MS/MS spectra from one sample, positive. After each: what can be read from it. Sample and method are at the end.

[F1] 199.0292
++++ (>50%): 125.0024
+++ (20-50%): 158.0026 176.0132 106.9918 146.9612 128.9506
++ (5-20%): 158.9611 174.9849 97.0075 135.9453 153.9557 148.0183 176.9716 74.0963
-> No annotation. Retention 2.9 min.

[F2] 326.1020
++++ (>50%): 326.1012 [C18H16NO5+ (precursor)]
+++ (20-50%): 298.0705 [C16H12NO5+ (loss of C2H4)] 282.0757 [C16H12NO4+ (loss of C2H4O)]
++ (5-20%): 270.0755 [C15H12NO4+ (loss of C3H4O)] 210.0543 [C13H8NO2+] 189.0530
+ (<5%): 302.9054 299.0734 254.0445 [C14H8NO4+ (loss of C4H8O)] 283.0785 89.0595 244.0708 154.0431 72.0442 [C3H6NO+]
-> Ion formula C18H16NO5+; adduct and structure open. Confidence 0.95. Retention 2.8 min.

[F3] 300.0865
++++ (>50%): 282.0757 [C16H12NO4+ (loss of H2O)] 238.0860 [C15H12NO2+ (loss of CH2O3)] 300.0863 [C16H14NO5+ (precursor)]
+++ (20-50%): 212.1068 [C14H14NO+ (loss of C2O4)]
++ (5-20%): 256.0965 [C15H14NO3+ (loss of CO2)] 283.0790 210.0548 [C13H8NO2+ (loss of C3H6O3)] 239.0891
+ (<5%): 210.0907 [C14H12NO+ (loss of C2H2O4)] 89.0595
-> C16H14NO5+; most likely C16H13NO5 as [M+H]+. No structure assigned. Confidence 0.91. Retention 0.8 min.

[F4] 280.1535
++++ (>50%): 262.1435 [C15H20NO3+ (loss of H2O)]
+++ (20-50%): 234.1122 [C13H16NO3+ (loss of C2H6O)] 149.0232 [C8H5O3+] 280.1537 [C15H22NO4+ (precursor)]
++ (5-20%): 234.9509 164.1068 [C10H14NO+] 263.1470 257.9680 262.0840 57.0702 [C4H9+]
+ (<5%): 87.0443 [C4H7O2+] 150.0265 235.1151 67.0542
-> Ion formula C15H22NO4+; adduct and structure open. Confidence 1.00. Retention 1.4 min.

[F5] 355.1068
++++ (>50%): 305.0699 [C13H13N4O3S+ (loss of CH6O2)] 259.1187 [C13H15N4O2+ (loss of CH4O3S)]
++ (5-20%): 244.0950 [C12H12N4O2+•] 257.1031 [C13H13N4O2+ (loss of CH6O3S)] 323.0804 [C13H15N4O4S+ (loss of CH4O)] 243.0873 [C12H11N4O2+] 306.0728 260.1222
+ (<5%): 200.0815 [C11H10N3O+] 168.0764 [C7H10N3O2+] 156.0111 242.0926 229.0722 186.0662
-> C14H19N4O5S+; most likely C14H18N4O5S as [M+H]+. No structure assigned. Confidence 0.97. Retention 4.3 min.

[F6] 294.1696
++++ (>50%): 248.1280 [C14H18NO3+ (loss of C2H6O)] 294.1695 [C16H24NO4+ (precursor)]
+++ (20-50%): 276.1591 [C16H22NO3+ (loss of H2O)] 202.1223 [C13H16NO+ (loss of C3H8O3)]
++ (5-20%): 249.1318 90.9767 101.0599 [C5H9O2+] 95.0855 [C7H11+] 230.1175 [C14H16NO2+ (loss of C2H8O2)] 220.1337 [C13H18NO2+ (loss of C3H6O2)] 211.0760
+ (<5%): 189.1146 242.8898 99.0440 [C5H7O2+]
-> Ion formula C16H24NO4+; adduct and structure open. Confidence 0.99. Retention 0.8 min.

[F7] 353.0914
++++ (>50%): 353.0909 [C14H17N4O5S+ (precursor)]
+++ (20-50%): 156.0765 [C6H10N3O2+ (*Nc1nc(OC)cc(OC)n1)]
++ (5-20%): 198.0217 [C8H8NO3S+ (*S(=O)(=O)c1ccc(NC(C)=O)cc1)] 155.0686 [C6H9N3O2+•] 134.0598 [C8H8NO+ (*c1ccc(NC(C)=O)cc1)] 287.1123 [C14H15N4O3+ (loss of H2O2S)] 288.9279 108.0444 [C6H6NO+] 154.0610 [C6H8N3O2+ (*Nc1nc(OC)cc(OC)n1)] 218.0229 [C6H8N3O4S+ (*S(=O)(=O)Nc1nc(OC)cc(OC)n1)]
+ (<5%): 162.0664 [C8H8N3O+] 321.0664 [C13H13N4O4S+ (loss of CH4O)] 150.0548 [C8H8NO2+] 215.0685
-> C14H16N4O5S, seen as [M+H]+. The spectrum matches N4-Acetylsulfadimethoxine, COc1cc(OC)nc(NS(=O)(=O)c2ccc(NC(C)=O)cc2)n1 (MSI level 2). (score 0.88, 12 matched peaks). Retention 3.9 min.

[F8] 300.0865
++++ (>50%): 238.0857 [C15H12NO2+ (loss of CH2O3)] 282.0757 [C16H12NO4+ (loss of H2O)]
+++ (20-50%): 89.0598 253.8804
++ (5-20%): 300.0862 [C16H14NO5+ (precursor)] 57.0701 276.9009 133.0856 212.1064 [C14H14NO+ (loss of C2O4)] 99.0442 [C5H7O2+] 283.1754 95.0854 81.0699 [C6H9+] 215.9011
-> C16H14NO5+; most likely C16H13NO5 as [M+H]+. No structure assigned. Confidence 0.82. Retention 1.1 min.

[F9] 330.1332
++++ (>50%): 240.1016 [C15H14NO2+ (loss of C3H6O3)]
+++ (20-50%): 286.1435 [C17H20NO3+ (loss of CO2)]
++ (5-20%): 330.1331 [C18H20NO5+ (precursor)] 241.1049 287.1466
+ (<5%): 212.1068 [C14H14NO+] 284.0911 312.1224 258.1118
-> C18H20NO5+; most likely C18H19NO5 as [M+H]+. No structure assigned. Confidence 0.74. Retention 2.8 min.

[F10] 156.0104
++++ (>50%): 108.0443 [C6H6NO+ (loss of OS)]
+++ (20-50%): 92.0494 [C6H6N+ (*c1ccc(N)cc1)] 110.0599 68.0495 [C4H6N+ (loss of C2O2S)]
++ (5-20%): 65.0387 [C5H5+ (loss of CHNO2S)] 156.0111 [C6H6NO2S+ (precursor)] 113.9636 [C3NO2S+ (loss of C3H6)]
+ (<5%): 109.0477 96.0443 [C5H6NO+ (loss of COS)] 79.0178 [C5H3O+ (loss of CH3NOS)] 131.9742 78.0338 72.9371 93.0528
-> Sulfanilic acid, Nc1ccc(S(=O)(=O)O)cc1; C6H7NO3S, [M+H-H2O]+. No standard was run. Confidence 0.98. Retention 2.9 min.
Candidates for C6H7NO3S [M+H-H2O]+, with the chance of each: Sulfanilic acid, Nc1ccc(S(=O)(=O)O)cc1 98%; not listed 2%

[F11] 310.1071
++++ (>50%): 310.1067 [C18H16NO4+ (precursor)]
+++ (20-50%): 282.0758 [C16H12NO4+ (loss of C2H4)] 238.0860 [C15H12NO2+ (loss of C3H4O2)]
+ (<5%): 283.0792 210.0549 [C13H8NO2+] 239.0892 210.0905
-> Ion formula probably C18H16NO4+. Confidence 0.58. Retention 2.8 min.

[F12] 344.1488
++++ (>50%): 298.1070 [C17H16NO4+ (loss of C2H6O)] 312.1226 [C18H18NO4+ (loss of CH4O)] 344.1486 [C19H22NO5+ (precursor)] 266.0809 [C16H12NO3+ (loss of C3H10O2)]
+++ (20-50%): 240.1017 [C15H14NO2+]
++ (5-20%): 198.0912 [C13H12NO+] 163.0751 [C10H11O2+] 105.0334 [C7H5O+] 299.1106 313.1257 58.0654 [C3H8N+]
+ (<5%): 267.0846 164.0782 89.0597
-> Ion formula C19H22NO5+; adduct and structure open. Confidence 1.00. Retention 3.3 min.

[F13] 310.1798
++++ (>50%): 310.1797 [C20H24NO2+ (precursor)]
+++ (20-50%): 58.0654 [C3H8N+]
++ (5-20%): 205.1011 [C16H13+] 191.0853 [C15H11+] 219.1166 [C17H15+ (loss of C3H9NO2)] 217.1011 [C17H13+ (loss of C3H11NO2)] 247.1116 [C18H15O+ (loss of C2H9NO)] 229.1010 [C18H13+ (loss of C2H11NO2)]
+ (<5%): 193.1011 [C15H13+] 235.1116 [C17H15O+ (loss of C3H9NO)] 91.0541 [C7H7+] 292.1694 [C20H22NO+ (loss of H2O)] 203.0852 282.0754
-> Ion formula C20H24NO2+; adduct and structure open. Confidence 1.00. Retention 3.5 min.

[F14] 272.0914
++++ (>50%): 272.0914 [C15H14NO4+ (precursor)]
++ (5-20%): 228.1015 [C14H14NO2+ (loss of CO2)] 173.0835 [C11H11NO+•] 254.0810 [C15H12NO3+ (loss of H2O)] 95.0855 208.9557 227.1751 81.0697 [C6H9+]
+ (<5%): 244.0973 [C14H14NO3+ (loss of CO)] 109.1015 210.0909 [C14H12NO+ (loss of CH2O3)] 97.1012 69.0699 [C5H9+] 57.0701
-> Ion C15H14NO4+; neutral C15H13NO4, RDBE 10; structure open. Retention 0.3 min.

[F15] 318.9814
++++ (>50%): 189.9722 [C6H5ClNO2S+]
+++ (20-50%): 318.9816 [C10H9Cl2N4O2S+ (precursor)] 142.0053 [C6H5ClNO+] 300.0856
++ (5-20%): 130.0164 [C4H5ClN3+] 102.0105 [C4H5ClN+] 126.0106 [C6H5ClN+]
+ (<5%): 89.0596 301.0895 274.0718 112.9788
-> C10H9Cl2N4O2S+; most likely C10H8Cl2N4O2S as [M+H]+. No structure assigned. Class: Benzene and substituted derivatives. Confidence 0.98. Retention 3.9 min.
Candidates for C10H8Cl2N4O2S [M+H]+, with the chance of each: Nc1ccc(S(=O)(=O)Nc2ccc(Cl)nn2)cc1Cl (in silico) 15%; Nc1ccc(S(=O)(=O)Nc2cncc(Cl)n2)cc1Cl (in silico) 5%; not listed 80%

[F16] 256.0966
++++ (>50%): 212.1067 [C14H14NO+ (loss of CO2)]
+++ (20-50%): 238.0860 [C15H12NO2+ (loss of H2O)] 256.0964 [C15H14NO3+ (precursor)]
++ (5-20%): 140.0682 213.1097 95.0854 89.0597 81.0700 [C6H9+] 83.0853
+ (<5%): 71.0854 239.0885 69.0698 [C5H9+] 133.0860 232.9331
-> C15H14NO3+; most likely C15H13NO3 as [M+H]+. No structure assigned. Confidence 0.76. Retention 2.0 min.

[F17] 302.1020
++++ (>50%): 240.1017 [C15H14NO2+ (loss of CH2O3)] 258.1122 [C15H16NO3+ (loss of CO2)]
++ (5-20%): 302.1029 [C16H16NO5+ (precursor)] 58.0654 [C3H8N+] 241.1048 259.1155 212.1069 [C14H14NO+ (loss of C2H2O4)]
+ (<5%): 198.0911 284.0910
-> Best formula C16H15NO5 as [M+H]+; not identified further. Retention 1.2 min.

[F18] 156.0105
++++ (>50%): 108.0443 [C6H6NO+ (loss of OS)] 92.0494 [C6H6N+ (*c1ccc(N)cc1)]
+++ (20-50%): 110.0599 68.0495 [C4H6N+ (loss of C2O2S)]
++ (5-20%): 65.0387 [C5H5+ (loss of CHNO2S)] 156.0112 [C6H6NO2S+ (precursor)]
+ (<5%): 109.0477 79.0178 [C5H3O+ (loss of CH3NOS)] 96.0443 113.9636 78.0338 93.0527 69.0335 131.9742
-> Sulfanilic acid, Nc1ccc(S(=O)(=O)O)cc1; C6H7NO3S, [M+H-H2O]+. No standard was run. Class: Benzene and substituted derivatives. Confidence 0.99. Retention 2.5 min.
Candidates for C6H7NO3S [M+H-H2O]+, with the chance of each: Sulfanilic acid, Nc1ccc(S(=O)(=O)O)cc1 99%; not listed 1%

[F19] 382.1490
++++ (>50%): 292.1179 [C15H18NO5+ (loss of C3H6O3)] 222.1122 [C12H16NO3+] 338.1594 [C17H24NO6+ (loss of CO2)]
+++ (20-50%): 176.1069 [C11H14NO+] 204.1016 [C12H14NO2+] 364.1393 [C18H22NO7+ (loss of H2O)]
++ (5-20%): 382.1534 [C18H24NO8+ (precursor)] 320.1486 [C17H22NO5+ (loss of CH2O3)] 293.1214 194.0814 [C10H12NO3+] 69.9775 274.1075 [C15H16NO4+] 232.0969 [C13H14NO3+] 256.0967 [C15H14NO3+]
-> Ion formula C18H24NO8+; adduct and structure open. Confidence 0.92. Retention 3.3 min.

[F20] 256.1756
++++ (>50%): 89.0596 [C4H9O2+] 239.1485 [C10H23O6+ (loss of NH3)] 133.0859 [C6H13O3+] 140.0682
+++ (20-50%): 95.0855 [C7H11+] 57.0701 [C4H9+] 81.0699 [C6H9+] 69.0699 [C5H9+] 109.1008 [C8H13+] 121.1009 [C9H13+] 83.0855 [C6H11+]
++ (5-20%): 71.0854 [C5H11+] 95.0489 [C6H7O+] 135.1164
-> C10H26NO6+; most likely C10H22O6 as [M+NH4]+. No structure assigned. Confidence 0.98. Retention 0.9 min.
Candidates for C10H22O6 [M+NH4]+, with the chance of each: pentaethylene glycol, OCCOCCOCCOCCOCCO 10%; not listed 90%

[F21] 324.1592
++++ (>50%): 306.1483 [C20H20NO2+ (loss of H2O)] 58.0654 [C3H8N+]
++ (5-20%): 307.1517 324.1574 [C20H22NO3+ (precursor)] 217.1013 [C17H13+]
+ (<5%): 84.0808 [C5H10N+] 288.1376 245.0962 195.0807
-> C20H22NO3+; most likely C20H21NO3 as [M+H]+. No structure assigned. Confidence 0.87. Retention 3.6 min.

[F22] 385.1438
++++ (>50%): 385.1436 [C18H21N6O2S+ (precursor)] 198.1024 200.1181 [C12H14N3+] 214.0972 [C12H12N3O+]
+++ (20-50%): 204.0435
++ (5-20%): 262.0644 [C12H12N3O2S+] 199.1076 124.0868 [C6H10N3+] 319.1656 [C18H19N6+ (loss of H2O2S)]
+ (<5%): 215.1005 201.1215 358.1924 174.1024 205.0456
-> C18H21N6O2S+; most likely C18H20N6O2S as [M+H]+. No structure assigned. Class: Benzene and substituted derivatives. Confidence 0.99. Retention 4.4 min.
Candidates for C18H20N6O2S [M+H]+, with the chance of each: Cc1cc(C)nc(Nc2ccc(S(=O)(=O)Nc3nc(C)cc(C)n3)cc2)n1 (in silico) 23%; not listed 77%

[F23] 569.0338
++++ (>50%): 156.0112
+++ (20-50%): 285.0204
++ (5-20%): 108.0442 [C6H6NO+]
+ (<5%): 92.0495 [C6H6N+] 157.0137 68.0495 286.0229 130.0166
-> Ion formula C20H19Cl2N8O4S2+; adduct and structure open. Class: Benzene and substituted derivatives. Confidence 1.00. Retention 3.0 min.
Candidates for C10H9ClN4O2S [2M+H]+, with the chance of each: Sulfachloropyridazine, Nc1ccc(S(=O)(=O)Nc2ccc(Cl)nn2)cc1 30%; Sulfaclozine, Nc1ccc(S(=O)(=O)Nc2cncc(Cl)n2)cc1 12%; not listed 58%

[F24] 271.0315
++++ (>50%): 156.0111 [C6H6NO2S+ (*S(=O)(=O)c1ccc(N)cc1)]
+++ (20-50%): 108.0443 [C6H6NO+]
++ (5-20%): 271.0316 [C9H11N4O2S2+ (precursor)] 92.0493 [C6H6N+ (*c1ccc(N)cc1)]
+ (<5%): 68.0495 157.0147 116.0277 [C3H6N3S+] 95.0855
-> sulfamethizole, C9H10N4O2S2, [M+H]+, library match (level 2). SMILES Cc1nnc(NS(=O)(=O)c2ccc(N)cc2)s1 Regioisomers cannot be ruled out by MS2. (Benzenoids > Benzene and substituted derivatives). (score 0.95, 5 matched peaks). Retention 2.9 min.

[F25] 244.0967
++++ (>50%): 244.0967 [C14H14NO3+ (precursor)] 226.0861 [C14H12NO2+ (loss of H2O)]
++ (5-20%): 198.0915 [C13H12NO+ (loss of CH2O2)]
+ (<5%): 227.0895 225.9965 95.0856
-> C14H14NO3+; most likely C14H13NO3 as [M+H]+. No structure assigned. Confidence 0.94. Retention 1.0 min.
Candidates for C14H13NO3 [M+H]+, with the chance of each: Pyrenoline B, Cc1cc2cc3c(c(O)c2cn1)C(=O)CCC3O 10%; O=C1C=C2C=CC(O)CC23c2ccoc2CCN13 5%; not listed 85%

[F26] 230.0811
++++ (>50%): 212.0705 [C13H10NO2+ (loss of H2O)] 230.0811 [C13H12NO3+ (precursor)]
++ (5-20%): 213.0739
+ (<5%): 109.1010 95.0852 81.0697
-> C13H12NO3+; most likely C13H11NO3 as [M+H]+. No structure assigned. Confidence 0.96. Retention 0.9 min.

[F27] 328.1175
++++ (>50%): 310.1069 [C18H16NO4+ (loss of H2O)] 238.0860 [C15H12NO2+ (loss of C3H6O3)] 282.0757 [C16H12NO4+ (loss of C2H6O)]
+++ (20-50%): 328.1175 [C18H18NO5+ (precursor)]
++ (5-20%): 284.1277 [C17H18NO3+ (loss of CO2)] 311.1102 239.0894
+ (<5%): 283.0793 256.0965 210.0550 212.1066
-> C18H18NO5+; most likely C18H17NO5 as [M+H]+. No structure assigned. Confidence 0.98. Retention 2.6 min.

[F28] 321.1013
++++ (>50%): 321.1003 [C14H17N4O3S+ (precursor)] 204.0434 [C6H10N3O3S+]
+++ (20-50%): 198.0216 [C8H8NO3S+] 124.0867 [C6H10N3+] 134.0598 [C8H8NO+]
++ (5-20%): 255.1234 [C14H15N4O+ (loss of H2O2S)] 108.0442 256.9076 123.0793 [C6H9N3+•] 136.0752 [C8H10NO+] 200.9180 218.9286
+ (<5%): 89.0596 228.9134
-> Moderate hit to N4-Acetylsulfamethazine, CC(O)=Nc1ccc(S(=O)(=O)Nc2nc(C)cc(C)n2)cc1; C14H16N4O3S as [M+H]+. The formula is firmer than the structure. Compound class: Benzenoids / Benzene and substituted derivatives. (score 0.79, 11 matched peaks). Retention 2.9 min.

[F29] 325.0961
++++ (>50%): 325.0958 [C13H17N4O4S+ (precursor)] 156.0112 [C6H6NO2S+]
+++ (20-50%): 170.0922 [C7H12N3O2+] 142.0610 [C5H8N3O2+] 108.0443 [C6H6NO+]
++ (5-20%): 297.0650 231.0878 259.1189 232.0387
+ (<5%): 58.0655 68.0496 [C4H6N+] 92.0493 [C6H6N+] 157.0147 169.0838
-> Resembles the [M+H]+ spectrum of sulfacytine (CCn1ccc(NS(=O)(=O)c2ccc(N)cc2)nc1=O, m/z 295.0859); the precursor differs by +CH2O. (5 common, 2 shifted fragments) Likely C13H16N4O4S, observed as [M+H]+. The link is tentative. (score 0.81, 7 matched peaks). Retention 4.3 min.

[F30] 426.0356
++++ (>50%): 156.0111 [C6H6NO2S+]
+++ (20-50%): 329.0255 [C10H11N5O4S2+•]
++ (5-20%): 108.0443 [C6H6NO+] 426.0352 [C15H16N5O4S3+ (precursor)] 156.0805 [C11H10N+] 116.0275 [C3H6N3S+]
+ (<5%): 183.0915 157.0146 330.0285 93.0572 311.0154 140.0163 247.0531
-> C15H16N5O4S3+; most likely C15H15N5O4S3 as [M+H]+. No structure assigned. Class: Benzene and substituted derivatives. Confidence 1.00. Retention 3.9 min.
Candidates for C15H15N5O4S3 [M+H]+, with the chance of each: Cc1nnc(NS(=O)(=O)c2ccc(NS(=O)(=O)c3ccc(N)cc3)cc2)s1 (in silico) 22%; not listed 78%

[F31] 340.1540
++++ (>50%): 58.0653 [C3H8N+] 322.1433 [C20H20NO3+ (loss of H2O)] 340.1536 [C20H22NO4+ (precursor)]
+++ (20-50%): 179.0856 [C14H11+] 259.0753 [C18H11O2+ (loss of C2H11NO2)]
++ (5-20%): 233.0592 231.0797 [C17H11O+] 277.0859 [C18H13O3+ (loss of C2H9NO)] 193.0649 [C14H9O+] 69.9988 323.1468 247.0752 [C17H11O2+ (loss of C3H11NO2)]
+ (<5%): 223.0751 [C15H11O2+] 304.1339
-> Ion formula C20H22NO4+; adduct and structure open. Confidence 0.97. Retention 3.3 min.

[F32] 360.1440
++++ (>50%): 360.1436 [C19H22NO6+ (precursor)]
+++ (20-50%): 332.1486 [C18H22NO5+ (loss of CO)]
++ (5-20%): 260.1273 [C15H18NO3+] 288.1226 [C16H18NO4+ (loss of C3H4O2)]
+ (<5%): 333.1514 282.0754 [C16H12NO4+ (loss of C3H10O2)] 163.0751 [C10H11O2+] 256.0966 [C15H14NO3+] 170.0962 [C12H12N+] 214.0860 [C13H12NO2+] 105.0336 [C7H5O+] 314.1015 [C17H16NO5+ (loss of C2H6O)] 316.1534 [C18H22NO4+ (loss of CO2)] 238.0862 [C15H12NO2+]
-> Ion formula C19H22NO6+; adduct and structure open. Confidence 0.99. Retention 2.7 min.

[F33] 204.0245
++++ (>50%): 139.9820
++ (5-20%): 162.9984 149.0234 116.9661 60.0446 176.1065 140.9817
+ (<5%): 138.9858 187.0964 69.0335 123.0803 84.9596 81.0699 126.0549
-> No annotation. Retention 1.0 min.

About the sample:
Instrument: Q Exactive
Study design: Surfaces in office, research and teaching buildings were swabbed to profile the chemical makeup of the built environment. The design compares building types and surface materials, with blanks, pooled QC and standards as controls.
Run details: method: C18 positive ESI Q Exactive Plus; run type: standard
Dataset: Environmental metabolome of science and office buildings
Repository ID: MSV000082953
